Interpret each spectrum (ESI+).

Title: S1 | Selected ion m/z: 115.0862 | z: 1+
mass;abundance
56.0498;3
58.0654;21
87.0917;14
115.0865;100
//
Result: The ion is C5H11N2O+. Possibly formed in the source. Eluted at 261 s.
Peak assignments: 56.0498: C3H6N+ loss of C2H5NO; 58.0654: C3H8N+ loss of C2H3NO; 87.0917: C4H11N2+ loss of CO; 115.0865: C5H11N2O+ (precursor)

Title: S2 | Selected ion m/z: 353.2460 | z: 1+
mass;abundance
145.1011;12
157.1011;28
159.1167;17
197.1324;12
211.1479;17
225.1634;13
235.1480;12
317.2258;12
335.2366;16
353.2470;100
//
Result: The ion is C24H33O2+. Likely class: Steroids and steroid derivatives. Possibly formed in the source. Eluted at 262 s.
Peak assignments: 145.1011: C11H13+; 157.1011: C12H13+; 159.1167: C12H15+; 197.1324: C15H17+; 211.1479: C16H19+; 225.1634: C17H21+; 235.1480: C18H19+; 317.2258: C24H29+ loss of 2 H2O; 335.2366: C24H31O+ loss of H2O; 353.2470: C24H33O2+ (precursor)

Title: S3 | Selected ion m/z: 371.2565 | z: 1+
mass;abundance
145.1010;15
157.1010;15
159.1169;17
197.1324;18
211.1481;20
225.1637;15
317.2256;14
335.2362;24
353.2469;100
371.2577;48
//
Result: The ion is C24H35O3+. Eluted at 262 s.
Peak assignments: 145.1010: C11H13+; 157.1010: C12H13+; 159.1169: C12H15+; 197.1324: C15H17+; 211.1481: C16H19+; 225.1637: C17H21+; 317.2256: C24H29+ loss of 3 H2O; 335.2362: C24H31O+ loss of 2 H2O; 353.2469: C24H33O2+ loss of H2O; 371.2577: C24H35O3+ (precursor)

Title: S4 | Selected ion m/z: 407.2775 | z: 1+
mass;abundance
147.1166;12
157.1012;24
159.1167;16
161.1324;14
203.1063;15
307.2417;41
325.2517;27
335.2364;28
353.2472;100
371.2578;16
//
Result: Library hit: 3-alpha-7-beta-12-keto; C24H38O5; [M+H]+; CC(CCC(=O)O)C1CCC2C3C(O)CC4CC(O)CCC4(C)C3CC(=O)C12C. Eluted at 262 s.
Peak assignments: 147.1166: C11H15+; 157.1012: C12H13+; 159.1167: C12H15+; 161.1324: C12H17+; 307.2417: C23H31+; 325.2517: C23H33O+ loss of CH6O4; 335.2364: C24H31O+ loss of H8O4; 353.2472: C24H33O2+ loss of 3 H2O; 371.2578: C24H35O3+ loss of 2 H2O

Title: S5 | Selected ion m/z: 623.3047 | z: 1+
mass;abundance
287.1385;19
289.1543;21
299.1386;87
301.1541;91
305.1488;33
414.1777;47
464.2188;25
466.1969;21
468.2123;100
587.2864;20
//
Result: Ion C33H43N4O8+, likely [M+H]+ of C33H42N4O8; structure open. Likely class: Tetrapyrroles and derivatives. Eluted at 264 s.
Peak assignments: 287.1385: C16H19N2O3+; 289.1543: C16H21N2O3+; 299.1386: C17H19N2O3+; 301.1541: C17H21N2O3+; 305.1488: C16H21N2O4+; 414.1777: C22H26N2O6+•; 464.2188: C26H30N3O5+; 466.1969: C25H28N3O6+; 468.2123: C25H30N3O6+; 587.2864: C33H39N4O6+ loss of 2 H2O

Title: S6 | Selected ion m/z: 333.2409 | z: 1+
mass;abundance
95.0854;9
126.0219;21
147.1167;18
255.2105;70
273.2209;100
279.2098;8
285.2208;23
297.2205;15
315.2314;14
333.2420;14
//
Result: The ion is C21H33O3+. Eluted at 266 s.
Peak assignments: 95.0854: C7H11+; 147.1167: C11H15+; 255.2105: C19H27+ loss of C2H6O3; 273.2209: C19H29O+ loss of C2H4O2; 279.2098: C21H27+ loss of 3 H2O; 285.2208: C20H29O+ loss of CH4O2; 297.2205: C21H29O+ loss of 2 H2O; 315.2314: C21H31O2+ loss of H2O; 333.2420: C21H33O3+ (precursor)

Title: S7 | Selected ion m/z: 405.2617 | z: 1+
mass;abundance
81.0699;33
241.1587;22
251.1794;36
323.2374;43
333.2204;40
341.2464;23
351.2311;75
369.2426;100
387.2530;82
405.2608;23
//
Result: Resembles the [M+H]+ spectrum of Dehydrocholic acid (CC(CCC(=O)O)C1CCC2C3C(=O)CC4CC(=O)CCC4(C)C3CC(=O)C12C, m/z 403.2479); the precursor differs by +H2. Formula C24H36O5, [M+H]+. The formula is firmer than the structure. Eluted at 267 s.
Peak assignments: 241.1587: C17H21O+; 323.2374: C23H31O+ loss of CH6O4; 333.2204: C24H29O+ loss of H8O4; 341.2464: C23H33O2+ loss of CH2O2 + H2O; 351.2311: C24H31O2+ loss of 3 H2O; 369.2426: C24H33O3+ loss of 2 H2O; 387.2530: C24H35O4+ loss of H2O; 405.2608: C24H37O5+ (precursor)

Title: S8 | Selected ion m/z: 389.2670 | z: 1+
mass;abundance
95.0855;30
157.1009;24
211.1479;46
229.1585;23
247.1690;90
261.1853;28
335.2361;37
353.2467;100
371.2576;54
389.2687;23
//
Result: The ion is C24H37O4+. Likely class: Steroids and steroid derivatives. Eluted at 268 s.
Peak assignments: 95.0855: C7H11+; 157.1009: C12H13+; 211.1479: C16H19+; 229.1585: C16H21O+; 247.1690: C16H23O2+; 261.1853: C17H25O2+; 335.2361: C24H31O+ loss of 3 H2O; 353.2467: C24H33O2+ loss of 2 H2O; 371.2576: C24H35O3+ loss of H2O; 389.2687: C24H37O4+ (precursor)

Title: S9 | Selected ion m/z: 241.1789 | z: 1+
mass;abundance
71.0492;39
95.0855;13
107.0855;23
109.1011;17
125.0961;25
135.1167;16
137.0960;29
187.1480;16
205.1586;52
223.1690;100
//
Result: Ion C14H25O3+, likely [M+H]+ of C14H24O3; structure open. Eluted at 268 s.
Peak assignments: 71.0492: C4H7O+; 95.0855: C7H11+; 107.0855: C8H11+; 109.1011: C8H13+; 125.0961: C8H13O+; 135.1167: C10H15+; 137.0960: C9H13O+; 187.1480: C14H19+ loss of 3 H2O; 205.1586: C14H21O+ loss of 2 H2O; 223.1690: C14H23O2+ loss of H2O

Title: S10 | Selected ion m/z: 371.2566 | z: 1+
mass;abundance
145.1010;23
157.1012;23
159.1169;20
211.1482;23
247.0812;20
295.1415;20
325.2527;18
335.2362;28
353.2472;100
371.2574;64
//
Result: The ion is C24H35O3+. Likely class: Steroids and steroid derivatives. Eluted at 268 s.
Peak assignments: 145.1010: C11H13+; 157.1012: C12H13+; 159.1169: C12H15+; 211.1482: C16H19+; 325.2527: C23H33O+ loss of CH2O2; 335.2362: C24H31O+ loss of 2 H2O; 353.2472: C24H33O2+ loss of H2O; 371.2574: C24H35O3+ (precursor)

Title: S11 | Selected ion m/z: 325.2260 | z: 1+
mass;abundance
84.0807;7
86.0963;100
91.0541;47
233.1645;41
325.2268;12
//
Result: Putatively Denatonium (C21H29N2O, [M]+): CC[N+](CC)(CC(=O)Nc1c(C)cccc1C)Cc1ccccc1. Eluted at 269 s.
Peak assignments: 84.0807: C5H10N+; 86.0963: C5H12N+; 91.0541: C7H7+ benzyl/tropylium; 233.1645: C14H21N2O+ loss of C7H8; 325.2268: C21H29N2O+ (precursor)

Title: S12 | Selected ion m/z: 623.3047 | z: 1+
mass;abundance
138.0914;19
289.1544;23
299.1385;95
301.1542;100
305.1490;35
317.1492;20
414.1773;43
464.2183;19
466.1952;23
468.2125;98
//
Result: Ion C33H43N4O8+, likely [M+H]+ of C33H42N4O8; structure open. Eluted at 270 s.
Peak assignments: 138.0914: C8H12NO+; 289.1544: C16H21N2O3+; 299.1385: C17H19N2O3+; 301.1542: C17H21N2O3+; 305.1490: C16H21N2O4+; 317.1492: C17H21N2O4+; 414.1773: C22H26N2O6+•; 464.2183: C26H30N3O5+; 466.1952: C25H28N3O6+; 468.2125: C25H30N3O6+

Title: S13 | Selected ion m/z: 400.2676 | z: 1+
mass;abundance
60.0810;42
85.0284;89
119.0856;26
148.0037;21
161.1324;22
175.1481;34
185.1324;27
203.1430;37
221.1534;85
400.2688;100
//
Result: [M+H]+ of CAR 14:2;O2, C21H37NO6 (rule-based lipid annotation). Eluted at 270 s.
Peak assignments: 60.0810: C3H10N+; 85.0284: C4H5O2+; 119.0856: C9H11+; 161.1324: C12H17+; 175.1481: C13H19+; 185.1324: C14H17+; 203.1430: C14H19O+; 221.1534: C14H21O2+; 400.2688: C21H38NO6+ (precursor)

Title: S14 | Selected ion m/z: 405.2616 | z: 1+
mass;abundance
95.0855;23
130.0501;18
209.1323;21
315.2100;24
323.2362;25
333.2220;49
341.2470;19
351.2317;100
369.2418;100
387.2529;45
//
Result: Ion C24H37O5+, likely [M+H]+ of C24H36O5; structure open. Eluted at 272 s.
Candidates for C24H36O5 [M+H]+, with the chance of each: 0.15 12alpha-hydroxy-3,7-diketocholanic acid, CC(CCC(=O)O)C1CCC2C3C(=O)CC4CC(=O)CCC4(C)C3CC(O)C12C; 0.09 3alpha,12alpha-Dihydroxy-6-oxo-5beta-chol-7-en-24-oic Acid, CC(CCC(=O)O)C1CCC2C3=CC(=O)C4CC(O)CCC4(C)C3CC(O)C21C; 0.04 6,7-diketolithocholic acid, CC(CCC(=O)O)C1CCC2C3C(=O)C(=O)C4CC(O)CCC4(C)C3CCC12C; 0.04 3alpha-Hydroxy-1,7-dioxo-5beta-cholan-24-oic Acid, CC(CCC(=O)O)C1CCC2C3C(=O)CC4CC(O)CC(=O)C4(C)C3CCC12C; 0.03 2beta,3beta-Dihydroxy-6-oxo-5alpha-chol-7-en-24-oic acid, CC(CCC(=O)O)C1CCC2C3=CC(=O)C4CC(O)C(O)CC4(C)C3CCC21C; 0.65 other
Peak assignments: 95.0855: C7H11+; 209.1323: C16H17+; 315.2100: C24H27+ loss of H10O5; 323.2362: C23H31O+ loss of CH6O4; 333.2220: C24H29O+ loss of H8O4; 341.2470: C23H33O2+ loss of CH2O2 + H2O; 351.2317: C24H31O2+ loss of 3 H2O; 369.2418: C24H33O3+ loss of 2 H2O; 387.2529: C24H35O4+ loss of H2O

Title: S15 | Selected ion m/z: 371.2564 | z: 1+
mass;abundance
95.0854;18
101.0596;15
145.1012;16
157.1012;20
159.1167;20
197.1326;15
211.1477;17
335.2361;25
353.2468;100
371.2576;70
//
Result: The ion is C24H35O3+. Likely class: Steroids and steroid derivatives. Eluted at 274 s.
Peak assignments: 95.0854: C7H11+; 101.0596: C5H9O2+; 145.1012: C11H13+; 157.1012: C12H13+; 159.1167: C12H15+; 197.1326: C15H17+; 211.1477: C16H19+; 335.2361: C24H31O+ loss of 2 H2O; 353.2468: C24H33O2+ loss of H2O; 371.2576: C24H35O3+ (precursor)

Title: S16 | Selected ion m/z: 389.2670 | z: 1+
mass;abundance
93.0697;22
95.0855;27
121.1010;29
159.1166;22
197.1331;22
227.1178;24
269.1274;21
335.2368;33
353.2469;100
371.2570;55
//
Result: The ion is C24H37O4+. Likely class: Steroids and steroid derivatives. Eluted at 276 s.
Peak assignments: 93.0697: C7H9+; 95.0855: C7H11+; 121.1010: C9H13+; 159.1166: C12H15+; 197.1331: C15H17+; 335.2368: C24H31O+ loss of 3 H2O; 353.2469: C24H33O2+ loss of 2 H2O; 371.2570: C24H35O3+ loss of H2O

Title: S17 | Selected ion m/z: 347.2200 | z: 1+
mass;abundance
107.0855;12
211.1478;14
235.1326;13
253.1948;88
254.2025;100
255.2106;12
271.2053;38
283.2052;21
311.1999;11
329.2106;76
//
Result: The ion is C21H31O4+. Eluted at 277 s.
Peak assignments: 107.0855: C8H11+; 211.1478: C16H19+; 235.1326: C14H19O3+; 253.1948: C19H25+ loss of C2H6O4; 254.2025: C19H26+•; 255.2106: C19H27+ loss of C2H4O4; 271.2053: C19H27O+ loss of C2H4O3; 283.2052: C20H27O+ loss of CH2O2 + H2O; 311.1999: C21H27O2+ loss of 2 H2O; 329.2106: C21H29O3+ loss of H2O

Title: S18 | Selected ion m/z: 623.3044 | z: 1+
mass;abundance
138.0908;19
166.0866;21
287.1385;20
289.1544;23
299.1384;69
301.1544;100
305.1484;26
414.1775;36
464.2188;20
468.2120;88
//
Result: Ion C33H43N4O8+, likely [M+H]+ of C33H42N4O8; structure open. Eluted at 277 s.
Peak assignments: 138.0908: C8H12NO+; 166.0866: C9H12NO2+; 287.1385: C16H19N2O3+; 289.1544: C16H21N2O3+; 299.1384: C17H19N2O3+; 301.1544: C17H21N2O3+; 305.1484: C16H21N2O4+; 414.1775: C22H26N2O6+•; 468.2120: C25H30N3O6+

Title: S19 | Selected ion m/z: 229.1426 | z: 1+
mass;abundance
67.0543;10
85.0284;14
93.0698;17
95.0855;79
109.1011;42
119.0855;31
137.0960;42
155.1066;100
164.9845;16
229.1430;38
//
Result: Ion C12H21O4+, likely [M+H]+ of C12H20O4; structure open. Eluted at 279 s.
Peak assignments: 67.0543: C5H7+; 85.0284: C4H5O2+; 93.0698: C7H9+; 95.0855: C7H11+; 109.1011: C8H13+; 119.0855: C9H11+; 137.0960: C9H13O+ loss of C3H8O3; 155.1066: C9H15O2+ loss of C3H6O2; 229.1430: C12H21O4+ (precursor)

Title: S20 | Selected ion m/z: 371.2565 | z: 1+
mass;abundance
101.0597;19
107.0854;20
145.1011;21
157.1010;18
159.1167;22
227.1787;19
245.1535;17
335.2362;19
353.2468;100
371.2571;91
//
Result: The ion is C24H35O3+. Eluted at 281 s.
Peak assignments: 101.0597: C5H9O2+; 107.0854: C8H11+; 145.1011: C11H13+; 157.1010: C12H13+; 159.1167: C12H15+; 227.1787: C17H23+; 245.1535: C16H21O2+; 335.2362: C24H31O+ loss of 2 H2O; 353.2468: C24H33O2+ loss of H2O; 371.2571: C24H35O3+ (precursor)

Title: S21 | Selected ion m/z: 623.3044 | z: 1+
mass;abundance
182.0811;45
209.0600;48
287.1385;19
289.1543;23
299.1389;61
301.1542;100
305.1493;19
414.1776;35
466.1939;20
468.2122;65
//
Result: Ion C33H43N4O8+, likely [M+H]+ of C33H42N4O8; structure open. Eluted at 282 s.
Peak assignments: 182.0811: C9H12NO3+; 209.0600: C14H9O2+; 287.1385: C16H19N2O3+; 289.1543: C16H21N2O3+; 299.1389: C17H19N2O3+; 301.1542: C17H21N2O3+; 305.1493: C16H21N2O4+; 414.1776: C22H26N2O6+•; 468.2122: C25H30N3O6+

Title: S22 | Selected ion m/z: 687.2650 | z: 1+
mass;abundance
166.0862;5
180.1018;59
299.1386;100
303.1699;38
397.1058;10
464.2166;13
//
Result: No confident match or formula. Eluted at 283 s.

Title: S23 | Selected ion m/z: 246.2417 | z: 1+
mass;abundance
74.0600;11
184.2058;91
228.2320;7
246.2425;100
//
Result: Ion C14H32NO2+, likely [M+H]+ of C14H31NO2; structure open. Eluted at 286 s.
Peak assignments: 74.0600: C3H8NO+; 184.2058: C12H26N+ loss of C2H6O2; 228.2320: C14H30NO+ loss of H2O; 246.2425: C14H32NO2+ (precursor)

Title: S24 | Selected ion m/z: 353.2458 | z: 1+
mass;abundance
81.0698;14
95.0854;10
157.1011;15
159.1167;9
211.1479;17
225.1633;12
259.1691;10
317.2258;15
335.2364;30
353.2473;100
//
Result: The ion is C24H33O2+. Eluted at 286 s.
Peak assignments: 81.0698: C6H9+; 95.0854: C7H11+; 157.1011: C12H13+; 159.1167: C12H15+; 211.1479: C16H19+; 225.1633: C17H21+; 259.1691: C17H23O2+ loss of C7H10; 317.2258: C24H29+ loss of 2 H2O; 335.2364: C24H31O+ loss of H2O; 353.2473: C24H33O2+ (precursor)

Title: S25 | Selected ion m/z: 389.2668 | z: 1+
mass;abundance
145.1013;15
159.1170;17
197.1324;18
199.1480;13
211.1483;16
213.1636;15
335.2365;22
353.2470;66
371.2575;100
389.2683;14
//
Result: The ion is C24H37O4+. Eluted at 288 s.
Peak assignments: 145.1013: C11H13+; 159.1170: C12H15+; 197.1324: C15H17+; 199.1480: C15H19+; 211.1483: C16H19+; 213.1636: C16H21+; 335.2365: C24H31O+ loss of 3 H2O; 353.2470: C24H33O2+ loss of 2 H2O; 371.2575: C24H35O3+ loss of H2O; 389.2683: C24H37O4+ (precursor)

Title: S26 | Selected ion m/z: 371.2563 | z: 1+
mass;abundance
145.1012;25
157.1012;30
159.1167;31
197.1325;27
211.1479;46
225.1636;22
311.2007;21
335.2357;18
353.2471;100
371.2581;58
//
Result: The ion is C24H35O3+. Eluted at 292 s.
Peak assignments: 145.1012: C11H13+; 157.1012: C12H13+; 159.1167: C12H15+; 197.1325: C15H17+; 211.1479: C16H19+; 225.1636: C17H21+; 311.2007: C21H27O2+ loss of C3H8O; 335.2357: C24H31O+ loss of 2 H2O; 353.2471: C24H33O2+ loss of H2O; 371.2581: C24H35O3+ (precursor)

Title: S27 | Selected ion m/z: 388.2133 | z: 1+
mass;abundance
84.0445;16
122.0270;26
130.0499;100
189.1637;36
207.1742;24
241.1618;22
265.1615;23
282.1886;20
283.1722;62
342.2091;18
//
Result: Ion C19H34NO5S+, likely [M+H]+ of C19H33NO5S; structure open. Eluted at 293 s.
Peak assignments: 84.0445: C4H6NO+; 122.0270: C3H8NO2S+; 130.0499: C5H8NO3+; 189.1637: C14H21+; 207.1742: C14H23O+; 241.1618: C14H25OS+; 265.1615: C16H25OS+; 282.1886: C16H28NOS+; 283.1722: C16H27O2S+; 342.2091: C18H32NO3S+ loss of CH2O2

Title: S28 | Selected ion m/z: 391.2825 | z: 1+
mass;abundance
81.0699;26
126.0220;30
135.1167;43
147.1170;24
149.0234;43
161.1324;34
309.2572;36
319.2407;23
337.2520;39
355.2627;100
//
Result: The ion is C24H39O4+. Eluted at 294 s.
Peak assignments: 81.0699: C6H9+; 135.1167: C10H15+; 147.1170: C11H15+; 149.0234: C8H5O3+; 161.1324: C12H17+; 309.2572: C23H33+ loss of CH6O4; 319.2407: C24H31+ loss of H8O4; 337.2520: C24H33O+ loss of 3 H2O; 355.2627: C24H35O2+ loss of 2 H2O

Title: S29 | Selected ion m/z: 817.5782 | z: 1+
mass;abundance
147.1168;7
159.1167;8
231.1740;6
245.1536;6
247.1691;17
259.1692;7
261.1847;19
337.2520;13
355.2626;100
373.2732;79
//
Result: The ion is C48H81O10+. Eluted at 294 s.
Candidates for C24H40O5 [2M+H]+, with the chance of each: 0.30 cholic acid, CC(CCC(=O)O)C1CCC2C3C(O)CC4CC(O)CCC4(C)C3CC(O)C12C; 0.70 other
Peak assignments: 147.1168: C11H15+; 159.1167: C12H15+; 231.1740: C16H23O+; 245.1536: C16H21O2+; 247.1691: C16H23O2+; 259.1692: C17H23O2+; 261.1847: C17H25O2+; 337.2520: C24H33O+; 355.2626: C24H35O2+; 373.2732: C24H37O3+

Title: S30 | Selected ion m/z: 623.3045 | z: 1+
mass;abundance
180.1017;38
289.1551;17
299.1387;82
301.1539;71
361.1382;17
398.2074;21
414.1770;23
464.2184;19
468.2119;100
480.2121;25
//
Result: Ion C33H43N4O8+, likely [M+H]+ of C33H42N4O8; structure open. Likely class: Tetrapyrroles and derivatives. Eluted at 295 s.
Peak assignments: 180.1017: C10H14NO2+; 289.1551: C16H21N2O3+; 299.1387: C17H19N2O3+; 301.1539: C17H21N2O3+; 361.1382: C18H21N2O6+; 398.2074: C22H28N3O4+; 414.1770: C22H26N2O6+•; 464.2184: C26H30N3O5+; 468.2119: C25H30N3O6+; 480.2121: C26H30N3O6+

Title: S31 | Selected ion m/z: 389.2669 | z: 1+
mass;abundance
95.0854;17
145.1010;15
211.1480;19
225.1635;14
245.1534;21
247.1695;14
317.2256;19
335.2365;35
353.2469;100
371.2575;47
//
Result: The ion is C24H37O4+. Eluted at 297 s.
Peak assignments: 95.0854: C7H11+; 145.1010: C11H13+; 211.1480: C16H19+; 225.1635: C17H21+; 245.1534: C16H21O2+; 247.1695: C16H23O2+; 317.2256: C24H29+ loss of H8O4; 335.2365: C24H31O+ loss of 3 H2O; 353.2469: C24H33O2+ loss of 2 H2O; 371.2575: C24H35O3+ loss of H2O

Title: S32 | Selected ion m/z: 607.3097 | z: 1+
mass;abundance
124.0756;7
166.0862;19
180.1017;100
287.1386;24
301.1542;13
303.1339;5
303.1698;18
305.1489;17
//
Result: Ion C33H43N4O7+, likely [M+H]+ of C33H42N4O7; structure open. Eluted at 298 s.
Peak assignments: 124.0756: C7H10NO+; 166.0862: C9H12NO2+; 180.1017: C10H14NO2+; 287.1386: C16H19N2O3+; 301.1542: C17H21N2O3+; 303.1339: C16H19N2O4+; 303.1698: C17H23N2O3+; 305.1489: C16H21N2O4+

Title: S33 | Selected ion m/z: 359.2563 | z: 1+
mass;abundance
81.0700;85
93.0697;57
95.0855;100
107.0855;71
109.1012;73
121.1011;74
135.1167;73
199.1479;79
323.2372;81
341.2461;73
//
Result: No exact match. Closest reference: Deoxycholic acid, CC(CCC(=O)O)C1CCC2C3CCC4CC(O)CCC4(C)C3CC(O)C12C ([M+H-H2O]+ 375.2894), shifted by -16.0313 (-CH4). Ion formula C23H35O3+. Treat the relationship as a lead only. Eluted at 300 s.
Peak assignments: 81.0700: C6H9+; 93.0697: C7H9+; 95.0855: C7H11+; 107.0855: C8H11+; 109.1012: C8H13+; 121.1011: C9H13+; 135.1167: C10H15+; 199.1479: C15H19+; 323.2372: C23H31O+ loss of 2 H2O; 341.2461: C23H33O2+ loss of H2O

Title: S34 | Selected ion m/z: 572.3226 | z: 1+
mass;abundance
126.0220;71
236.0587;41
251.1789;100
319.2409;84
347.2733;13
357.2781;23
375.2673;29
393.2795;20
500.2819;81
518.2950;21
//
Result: The ion is C29H50NO8S+. Eluted at 301 s.
Peak assignments: 126.0220: C2H8NO3S+; 236.0587: C8H14NO5S+; 251.1789: C19H23+; 347.2733: C26H35+; 357.2781: C24H37O2+; 375.2673: C27H35O+; 393.2795: C27H37O2+; 500.2819: C29H42NO4S+ loss of H8O4; 518.2950: C29H44NO5S+ loss of 3 H2O

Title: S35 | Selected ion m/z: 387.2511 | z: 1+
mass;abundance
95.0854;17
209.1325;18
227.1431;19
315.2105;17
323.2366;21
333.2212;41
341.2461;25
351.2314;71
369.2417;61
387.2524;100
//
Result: The ion is C24H35O4+. Eluted at 306 s.
Peak assignments: 95.0854: C7H11+; 209.1325: C16H17+; 227.1431: C16H19O+; 315.2105: C24H27+ loss of H8O4; 323.2366: C23H31O+ loss of CH2O2 + H2O; 333.2212: C24H29O+ loss of 3 H2O; 341.2461: C23H33O2+ loss of CH2O2; 351.2314: C24H31O2+ loss of 2 H2O; 369.2417: C24H33O3+ loss of H2O; 387.2524: C24H35O4+ (precursor)

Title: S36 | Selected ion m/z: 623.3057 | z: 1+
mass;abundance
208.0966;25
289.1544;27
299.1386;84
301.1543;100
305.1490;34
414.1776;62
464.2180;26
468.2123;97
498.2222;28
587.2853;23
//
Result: Ion C33H43N4O8+, likely [M+H]+ of C33H42N4O8; structure open. Eluted at 306 s.
Peak assignments: 208.0966: C11H14NO3+; 289.1544: C16H21N2O3+; 299.1386: C17H19N2O3+; 301.1543: C17H21N2O3+; 305.1490: C16H21N2O4+; 414.1776: C22H26N2O6+•; 464.2180: C26H30N3O5+; 468.2123: C25H30N3O6+; 498.2222: C26H32N3O7+; 587.2853: C33H39N4O6+ loss of 2 H2O

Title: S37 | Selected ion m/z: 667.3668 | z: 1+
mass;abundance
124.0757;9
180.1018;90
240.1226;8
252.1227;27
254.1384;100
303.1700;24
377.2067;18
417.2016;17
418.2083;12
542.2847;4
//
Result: Unassigned. Eluted at 306 s.

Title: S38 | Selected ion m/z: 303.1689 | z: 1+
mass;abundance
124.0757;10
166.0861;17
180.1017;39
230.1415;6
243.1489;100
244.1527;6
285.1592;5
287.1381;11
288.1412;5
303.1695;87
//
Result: The ion is C17H23N2O3+. Eluted at 309 s.
Peak assignments: 124.0757: C7H10NO+; 166.0861: C9H12NO2+; 180.1017: C10H14NO2+; 243.1489: C15H19N2O+ loss of C2H4O2; 285.1592: C17H21N2O2+ loss of H2O; 287.1381: C16H19N2O3+ loss of CH4; 303.1695: C17H23N2O3+ (precursor)

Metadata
Source: Panthera pardus
Acquired on: Q Exactive
Preparation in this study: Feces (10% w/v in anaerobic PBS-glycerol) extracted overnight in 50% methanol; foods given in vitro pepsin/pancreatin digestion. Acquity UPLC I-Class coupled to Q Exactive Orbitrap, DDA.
Method: LC-MS/MS, Q Exactive, DDA
Material: feces
Extract: 50% methanol
Project: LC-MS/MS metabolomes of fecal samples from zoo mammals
Keywords: Feces
